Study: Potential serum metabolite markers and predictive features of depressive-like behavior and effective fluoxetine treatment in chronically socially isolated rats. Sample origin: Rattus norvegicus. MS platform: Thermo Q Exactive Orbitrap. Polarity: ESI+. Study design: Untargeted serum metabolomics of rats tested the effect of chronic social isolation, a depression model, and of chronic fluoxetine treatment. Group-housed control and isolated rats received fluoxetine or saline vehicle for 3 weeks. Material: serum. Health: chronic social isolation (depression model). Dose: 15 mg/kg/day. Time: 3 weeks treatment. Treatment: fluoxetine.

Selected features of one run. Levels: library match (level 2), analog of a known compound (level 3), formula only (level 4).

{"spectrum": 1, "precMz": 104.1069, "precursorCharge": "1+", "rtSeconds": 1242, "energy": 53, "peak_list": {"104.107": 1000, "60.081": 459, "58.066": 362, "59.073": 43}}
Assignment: Composition C5H14NO+; not identified further. Likely class: Organonitrogen compounds. Estimated probability 1.00.
Fragment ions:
58.066 = C3H8N+ loss of C2H6O
60.081 = C3H10N+ loss of C2H4O
104.107 = C5H14NO+ precursor

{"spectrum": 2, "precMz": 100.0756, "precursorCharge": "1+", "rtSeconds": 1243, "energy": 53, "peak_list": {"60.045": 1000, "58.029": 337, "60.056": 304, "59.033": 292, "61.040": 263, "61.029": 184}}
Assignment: Composition C5H10NO+; not identified further. Estimated probability 1.00.
Fragment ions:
58.029 = C2H4NO+ loss of C3H6
60.045 = C2H6NO+ loss of C3H4

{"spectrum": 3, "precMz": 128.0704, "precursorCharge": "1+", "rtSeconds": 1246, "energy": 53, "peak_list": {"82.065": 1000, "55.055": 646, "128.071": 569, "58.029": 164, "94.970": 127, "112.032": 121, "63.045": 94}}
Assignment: Composition C6H10NO2+; not identified further. Estimated probability 0.96.
Fragment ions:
55.055 = C4H7+ loss of C2H3NO2
58.029 = C2H4NO+ loss of C4H6O
63.045 = C2H7O2+ loss of C4H3N
82.065 = C5H8N+ loss of CH2O2
128.071 = C6H10NO2+ precursor
Chance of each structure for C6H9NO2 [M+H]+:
2,3,4,5-tetrahydropyridine-2-carboxylic acid, O=C(O)C1CCCC=N1: 17%
4-Methylene-proline, C=C1CNC(C(=O)O)C1: 12%
3-azabicyclo[3.1.0]hexane-2-carboxylic acid, O=C(O)C1NCC2CC21: 5%
other: 66%

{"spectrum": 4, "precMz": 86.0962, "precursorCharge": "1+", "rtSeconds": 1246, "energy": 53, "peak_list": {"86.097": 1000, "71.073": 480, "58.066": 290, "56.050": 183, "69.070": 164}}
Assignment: Composition C5H12N+; not identified further. Estimated probability 1.00.
Fragment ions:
56.050 = C3H6N+ loss of C2H6
58.066 = C3H8N+ loss of C2H4
69.070 = C5H9+ loss of NH3
86.097 = C5H12N+ precursor

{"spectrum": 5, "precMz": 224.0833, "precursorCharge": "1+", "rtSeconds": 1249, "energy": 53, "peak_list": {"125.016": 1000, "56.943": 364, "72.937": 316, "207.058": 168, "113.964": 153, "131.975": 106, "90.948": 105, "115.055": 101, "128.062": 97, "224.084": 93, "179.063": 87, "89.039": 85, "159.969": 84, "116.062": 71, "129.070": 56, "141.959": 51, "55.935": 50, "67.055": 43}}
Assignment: Composition C12H15ClNO+; not identified further. Likely class: Benzene and substituted derivatives. Estimated probability 1.00.
Fragment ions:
67.055 = C5H7+
89.039 = C7H5+
115.055 = C9H7+
125.016 = C7H6Cl+ loss of C5H9NO
129.070 = C10H9+ loss of C2H6ClNO
179.063 = C11H12Cl+ loss of CH3NO
207.058 = C12H12ClO+ loss of NH3
224.084 = C12H15ClNO+ precursor

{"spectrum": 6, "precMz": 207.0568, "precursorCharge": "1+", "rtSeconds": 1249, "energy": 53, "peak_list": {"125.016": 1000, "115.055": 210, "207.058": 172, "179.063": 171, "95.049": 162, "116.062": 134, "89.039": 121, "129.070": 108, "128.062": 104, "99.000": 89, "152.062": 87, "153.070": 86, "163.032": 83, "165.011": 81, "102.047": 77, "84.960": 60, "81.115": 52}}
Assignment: Composition C12H12ClO+; not identified further. Estimated probability 0.99.
Fragment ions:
89.039 = C7H5+
95.049 = C6H7O+
99.000 = C5H4Cl+
115.055 = C9H7+ loss of C3H5ClO
116.062 = C9H8+•
125.016 = C7H6Cl+ loss of C5H6O
128.062 = C10H8+•
129.070 = C10H9+ loss of C2H3ClO
153.070 = C12H9+ loss of H3ClO
163.032 = C10H8Cl+ loss of C2H4O
165.011 = C9H6ClO+ loss of C3H6
179.063 = C11H12Cl+ loss of CO
207.058 = C12H12ClO+ precursor

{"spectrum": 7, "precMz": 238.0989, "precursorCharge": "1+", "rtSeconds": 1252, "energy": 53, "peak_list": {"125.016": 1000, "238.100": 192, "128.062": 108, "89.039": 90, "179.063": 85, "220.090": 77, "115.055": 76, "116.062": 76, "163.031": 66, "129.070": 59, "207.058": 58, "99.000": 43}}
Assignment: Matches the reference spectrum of Ketamine. Formula C13H16ClNO, ion [M+H]+, structure CNC1(c2ccccc2Cl)CCCCC1=O. Belongs to Benzenoids / Benzene and substituted derivatives.
Fragment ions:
89.039 = C7H5+
99.000 = C5H4Cl+
115.055 = C9H7+
125.016 = C7H6Cl+ chlorobenzyl
128.062 = C10H8+•
129.070 = C10H9+
163.031 = C10H8Cl+ loss of C3H9NO
238.100 = C13H17ClNO+ precursor

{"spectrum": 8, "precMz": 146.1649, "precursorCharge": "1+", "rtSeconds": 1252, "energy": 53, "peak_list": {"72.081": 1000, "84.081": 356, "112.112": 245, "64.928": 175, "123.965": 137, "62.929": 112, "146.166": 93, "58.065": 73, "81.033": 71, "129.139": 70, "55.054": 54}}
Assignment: Neutral formula C7H19N3 ([M+H]+); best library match spermidine, SMILES NCCCCNCCCN. Class: Organic nitrogen compounds > Organonitrogen compounds.
Fragment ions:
58.065 = C3H8N+ loss of C4H12N2
72.081 = C4H10N+ loss of C3H10N2
146.166 = C7H20N3+ precursor

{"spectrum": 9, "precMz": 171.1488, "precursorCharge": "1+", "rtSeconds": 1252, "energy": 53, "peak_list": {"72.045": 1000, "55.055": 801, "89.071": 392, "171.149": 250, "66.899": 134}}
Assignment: Likely formula C9H18N2O ([M+H]+, ion C9H19N2O+). Estimated probability 0.98.
Fragment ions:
55.055 = C4H7+
72.045 = C3H6NO+ loss of C6H13N
89.071 = C3H9N2O+ loss of C6H10
171.149 = C9H19N2O+ precursor
Chance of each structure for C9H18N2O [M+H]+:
3-Cyclohexyl-1,1-dimethylurea, CN(C)C(=O)NC1CCCCC1: 33%
N,N,4,4,6-pentamethyl-5,6-dihydro-1,3-oxazin-2-amine, CC1CC(C)(C)N=C(N(C)C)O1: 5%
other: 62%

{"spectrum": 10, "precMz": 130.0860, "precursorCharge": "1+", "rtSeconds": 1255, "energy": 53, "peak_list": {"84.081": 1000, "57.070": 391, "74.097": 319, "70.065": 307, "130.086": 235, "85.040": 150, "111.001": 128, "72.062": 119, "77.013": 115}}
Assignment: Likely formula C6H11NO2 ([M+H]+, ion C6H12NO2+). Estimated probability 0.91.
Fragment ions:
57.070 = C4H9+ loss of C2H3NO2
70.065 = C4H8N+ loss of C2H4O2
74.097 = C4H12N+ loss of C2O2
84.081 = C5H10N+ loss of CH2O2
130.086 = C6H12NO2+ precursor
Chance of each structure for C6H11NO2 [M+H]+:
2-iminohexanoic acid, CCCCC(=N)C(=O)O: 4%
2-imino-3-methylpentanoic acid, CCC(C)C(=N)C(=O)O: 4%
Pipecolic acid, O=C(O)C1CCCCN1: 3%
other: 89%

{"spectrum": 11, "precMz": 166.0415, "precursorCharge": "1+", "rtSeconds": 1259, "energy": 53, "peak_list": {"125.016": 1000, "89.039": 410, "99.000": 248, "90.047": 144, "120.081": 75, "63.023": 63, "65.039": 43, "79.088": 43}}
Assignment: Composition C9H9ClN+; not identified further. Likely class: Benzene and substituted derivatives. Estimated probability 0.99.
Fragment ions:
63.023 = C5H3+
65.039 = C5H5+
89.039 = C7H5+ loss of C2H4ClN
90.047 = C7H6+•
99.000 = C5H4Cl+ loss of C4H5N
125.016 = C7H6Cl+ loss of C2H3N

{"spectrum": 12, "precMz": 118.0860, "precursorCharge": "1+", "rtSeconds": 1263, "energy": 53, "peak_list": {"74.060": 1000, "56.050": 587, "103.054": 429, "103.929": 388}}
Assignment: Composition C5H12NO2+; not identified further. Estimated probability 0.99.
Fragment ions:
56.050 = C3H6N+ loss of C2H6O2
74.060 = C3H8NO+ loss of C2H4O

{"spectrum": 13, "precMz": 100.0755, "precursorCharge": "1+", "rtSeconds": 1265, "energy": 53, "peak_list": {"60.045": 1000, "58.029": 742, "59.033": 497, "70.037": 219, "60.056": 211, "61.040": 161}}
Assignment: Composition C5H10NO+; not identified further. Estimated probability 1.00.
Fragment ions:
58.029 = C2H4NO+ loss of C3H6
60.045 = C2H6NO+ loss of C3H4

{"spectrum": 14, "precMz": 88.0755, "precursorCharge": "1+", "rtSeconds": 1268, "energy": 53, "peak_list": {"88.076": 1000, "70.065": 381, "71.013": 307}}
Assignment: Likely formula C4H9NO ([M+H]+, ion C4H10NO+). Estimated probability 0.93.
Fragment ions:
70.065 = C4H8N+ loss of H2O
88.076 = C4H10NO+ precursor
Chance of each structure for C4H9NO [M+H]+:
2-(1-Aziridinyl)ethanol, OCCN1CC1: 17%
pyrrolidin-3-ol, OC1CCNC1: 6%
Morpholine, C1COCCN1: 6%
3-aminobutan-2-one, CC(=O)C(C)N: 4%
other: 67%

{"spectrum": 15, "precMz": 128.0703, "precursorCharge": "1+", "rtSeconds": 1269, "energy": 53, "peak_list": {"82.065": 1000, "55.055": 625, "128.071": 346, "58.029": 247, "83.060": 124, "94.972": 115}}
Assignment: Composition C6H10NO2+; not identified further. Estimated probability 0.98.
Fragment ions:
55.055 = C4H7+ loss of C2H3NO2
58.029 = C2H4NO+ loss of C4H6O
82.065 = C5H8N+ loss of CH2O2
128.071 = C6H10NO2+ precursor
Chance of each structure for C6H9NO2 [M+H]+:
2,3,4,5-tetrahydropyridine-2-carboxylic acid, O=C(O)C1CCCC=N1: 24%
4-Methylene-proline, C=C1CNC(C(=O)O)C1: 9%
Baikiain, O=C(O)C1CC=CCN1: 4%
other: 63%

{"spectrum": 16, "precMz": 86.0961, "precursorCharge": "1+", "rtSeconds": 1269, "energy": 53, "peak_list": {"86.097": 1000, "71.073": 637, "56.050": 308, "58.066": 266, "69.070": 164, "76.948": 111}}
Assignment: Composition C5H12N+; not identified further. Likely class: Organonitrogen compounds. Estimated probability 1.00.
Fragment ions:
56.050 = C3H6N+ loss of C2H6
58.066 = C3H8N+ loss of C2H4
69.070 = C5H9+ loss of NH3
86.097 = C5H12N+ precursor

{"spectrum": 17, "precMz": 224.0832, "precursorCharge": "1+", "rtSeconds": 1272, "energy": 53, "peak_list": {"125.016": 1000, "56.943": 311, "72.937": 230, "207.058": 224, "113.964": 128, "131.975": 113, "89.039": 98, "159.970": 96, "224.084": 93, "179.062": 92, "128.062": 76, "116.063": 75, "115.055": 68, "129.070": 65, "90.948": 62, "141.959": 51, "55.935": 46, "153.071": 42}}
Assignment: Composition C12H15ClNO+; not identified further. Likely class: Benzene and substituted derivatives. Estimated probability 1.00.
Fragment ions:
89.039 = C7H5+
115.055 = C9H7+
125.016 = C7H6Cl+ loss of C5H9NO
129.070 = C10H9+ loss of C2H6ClNO
179.062 = C11H12Cl+ loss of CH3NO
207.058 = C12H12ClO+ loss of NH3
224.084 = C12H15ClNO+ precursor

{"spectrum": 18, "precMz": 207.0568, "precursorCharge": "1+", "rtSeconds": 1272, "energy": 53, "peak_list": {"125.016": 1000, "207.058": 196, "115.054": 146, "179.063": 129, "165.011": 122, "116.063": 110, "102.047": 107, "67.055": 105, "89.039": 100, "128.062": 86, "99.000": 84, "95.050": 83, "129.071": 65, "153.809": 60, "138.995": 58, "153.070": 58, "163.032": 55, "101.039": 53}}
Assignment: Composition C12H12ClO+; not identified further. Estimated probability 0.99.
Fragment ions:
67.055 = C5H7+
89.039 = C7H5+
95.050 = C6H7O+
99.000 = C5H4Cl+
101.039 = C8H5+
102.047 = C8H6+•
115.054 = C9H7+ loss of C3H5ClO
116.063 = C9H8+•
125.016 = C7H6Cl+ loss of C5H6O
129.071 = C10H9+ loss of C2H3ClO
138.995 = C7H4ClO+ loss of C5H8
153.070 = C12H9+ loss of H3ClO
163.032 = C10H8Cl+ loss of C2H4O
165.011 = C9H6ClO+ loss of C3H6
179.063 = C11H12Cl+ loss of CO
207.058 = C12H12ClO+ precursor

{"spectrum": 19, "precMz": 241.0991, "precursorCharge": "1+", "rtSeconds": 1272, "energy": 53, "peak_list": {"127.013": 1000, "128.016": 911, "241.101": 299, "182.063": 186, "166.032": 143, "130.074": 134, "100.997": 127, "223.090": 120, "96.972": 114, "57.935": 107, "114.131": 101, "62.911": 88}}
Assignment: No confident match or formula.

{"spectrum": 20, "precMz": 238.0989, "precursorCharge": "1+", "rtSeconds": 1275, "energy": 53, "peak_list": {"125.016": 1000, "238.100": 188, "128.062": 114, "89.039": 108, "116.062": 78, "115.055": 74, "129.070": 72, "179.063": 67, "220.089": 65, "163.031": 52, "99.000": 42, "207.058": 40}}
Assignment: C13H16ClNO, seen as [M+H]+. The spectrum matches Ketamine, CNC1(c2ccccc2Cl)CCCCC1=O (MSI level 2). Belongs to Benzenoids > Benzene and substituted derivatives.
Fragment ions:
89.039 = C7H5+
99.000 = C5H4Cl+
115.055 = C9H7+
125.016 = C7H6Cl+ chlorobenzyl
128.062 = C10H8+•
129.070 = C10H9+
163.031 = C10H8Cl+ loss of C3H9NO
238.100 = C13H17ClNO+ precursor

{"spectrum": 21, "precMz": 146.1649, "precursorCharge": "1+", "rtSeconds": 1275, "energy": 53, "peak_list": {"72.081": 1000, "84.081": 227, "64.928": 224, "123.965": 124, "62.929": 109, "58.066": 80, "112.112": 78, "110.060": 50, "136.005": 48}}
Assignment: spermidine, C7H19N3, [M+H]+, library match (level 2). SMILES NCCCCNCCCN. Belongs to Organic nitrogen compounds / Organonitrogen compounds.
Fragment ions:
58.066 = C3H8N+ loss of C4H12N2
72.081 = C4H10N+ loss of C3H10N2

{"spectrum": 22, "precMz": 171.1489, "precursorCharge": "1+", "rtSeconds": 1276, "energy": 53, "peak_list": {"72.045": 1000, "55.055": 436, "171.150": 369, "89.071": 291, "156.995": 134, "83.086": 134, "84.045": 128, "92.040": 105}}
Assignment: Likely formula C9H18N2O ([M+H]+, ion C9H19N2O+). Estimated probability 0.81.
Fragment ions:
55.055 = C4H7+
72.045 = C3H6NO+ loss of C6H13N
83.086 = C6H11+ loss of C3H8N2O
84.045 = C4H6NO+ loss of C5H13N
89.071 = C3H9N2O+ loss of C6H10
171.150 = C9H19N2O+ precursor
Chance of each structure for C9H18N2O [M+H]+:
3-Cyclohexyl-1,1-dimethylurea, CN(C)C(=O)NC1CCCCC1: 29%
N,N,4,4,6-pentamethyl-5,6-dihydro-1,3-oxazin-2-amine, CC1CC(C)(C)N=C(N(C)C)O1: 10%
other: 61%

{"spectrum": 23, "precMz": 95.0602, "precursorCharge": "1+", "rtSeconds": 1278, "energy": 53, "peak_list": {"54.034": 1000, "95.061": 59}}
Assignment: Composition C5H7N2+; not identified further. Estimated probability 1.00.
Fragment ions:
54.034 = C3H4N+ loss of C2H3N
95.061 = C5H7N2+ precursor

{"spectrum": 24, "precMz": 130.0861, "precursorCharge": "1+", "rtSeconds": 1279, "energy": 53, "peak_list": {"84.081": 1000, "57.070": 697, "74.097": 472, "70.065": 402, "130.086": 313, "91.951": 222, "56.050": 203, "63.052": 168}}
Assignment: Likely formula C6H11NO2 ([M+H]+, ion C6H12NO2+). Estimated probability 0.91.
Fragment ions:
56.050 = C3H6N+ loss of C3H6O2
57.070 = C4H9+ loss of C2H3NO2
70.065 = C4H8N+ loss of C2H4O2
74.097 = C4H12N+ loss of C2O2
84.081 = C5H10N+ loss of CH2O2
130.086 = C6H12NO2+ precursor
Chance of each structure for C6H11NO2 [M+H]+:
2-iminohexanoic acid, CCCCC(=N)C(=O)O: 4%
2-imino-3-methylpentanoic acid, CCC(C)C(=N)C(=O)O: 4%
Pipecolic acid, O=C(O)C1CCCCN1: 3%
other: 89%

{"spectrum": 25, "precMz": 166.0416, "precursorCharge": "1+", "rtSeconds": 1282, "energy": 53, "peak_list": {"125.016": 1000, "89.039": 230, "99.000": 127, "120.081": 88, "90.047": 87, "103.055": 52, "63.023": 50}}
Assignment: Composition C9H9ClN+; not identified further. Likely class: Benzene and substituted derivatives. Estimated probability 0.99.
Fragment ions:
63.023 = C5H3+
89.039 = C7H5+ loss of C2H4ClN
99.000 = C5H4Cl+ loss of C4H5N
103.055 = C8H7+ loss of CH2ClN
125.016 = C7H6Cl+ loss of C2H3N

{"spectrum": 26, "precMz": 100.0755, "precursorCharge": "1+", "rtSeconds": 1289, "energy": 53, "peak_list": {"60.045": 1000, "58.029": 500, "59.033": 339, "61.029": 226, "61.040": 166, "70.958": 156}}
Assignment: Composition C5H10NO+; not identified further. Estimated probability 1.00.
Fragment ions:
58.029 = C2H4NO+ loss of C3H6
60.045 = C2H6NO+ loss of C3H4

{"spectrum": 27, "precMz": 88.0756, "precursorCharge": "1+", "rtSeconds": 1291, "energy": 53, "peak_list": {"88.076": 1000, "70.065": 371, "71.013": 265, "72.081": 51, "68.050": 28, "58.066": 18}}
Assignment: Likely formula C4H9NO ([M+H]+, ion C4H10NO+). Estimated probability 0.92.
Fragment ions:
58.066 = C3H8N+ loss of CH2O
70.065 = C4H8N+ loss of H2O
88.076 = C4H10NO+ precursor
Chance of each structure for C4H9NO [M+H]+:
2-(1-Aziridinyl)ethanol, OCCN1CC1: 17%
pyrrolidin-3-ol, OC1CCNC1: 6%
Morpholine, C1COCCN1: 6%
3-aminobutan-2-one, CC(=O)C(C)N: 4%
other: 67%

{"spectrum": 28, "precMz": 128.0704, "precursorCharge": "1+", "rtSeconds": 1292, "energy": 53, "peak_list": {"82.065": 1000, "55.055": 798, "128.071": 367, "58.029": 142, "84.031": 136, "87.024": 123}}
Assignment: Composition C6H10NO2+; not identified further. Estimated probability 0.98.
Fragment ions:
55.055 = C4H7+ loss of C2H3NO2
58.029 = C2H4NO+ loss of C4H6O
82.065 = C5H8N+ loss of CH2O2
128.071 = C6H10NO2+ precursor
Chance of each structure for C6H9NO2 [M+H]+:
2,3,4,5-tetrahydropyridine-2-carboxylic acid, O=C(O)C1CCCC=N1: 24%
4-Methylene-proline, C=C1CNC(C(=O)O)C1: 12%
Baikiain, O=C(O)C1CC=CCN1: 6%
other: 58%

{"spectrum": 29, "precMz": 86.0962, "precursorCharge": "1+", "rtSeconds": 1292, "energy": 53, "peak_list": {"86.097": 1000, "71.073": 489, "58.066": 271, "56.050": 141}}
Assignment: Composition C5H12N+; not identified further. Likely class: Organonitrogen compounds. Estimated probability 1.00.
Fragment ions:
56.050 = C3H6N+ loss of C2H6
58.066 = C3H8N+ loss of C2H4
86.097 = C5H12N+ precursor
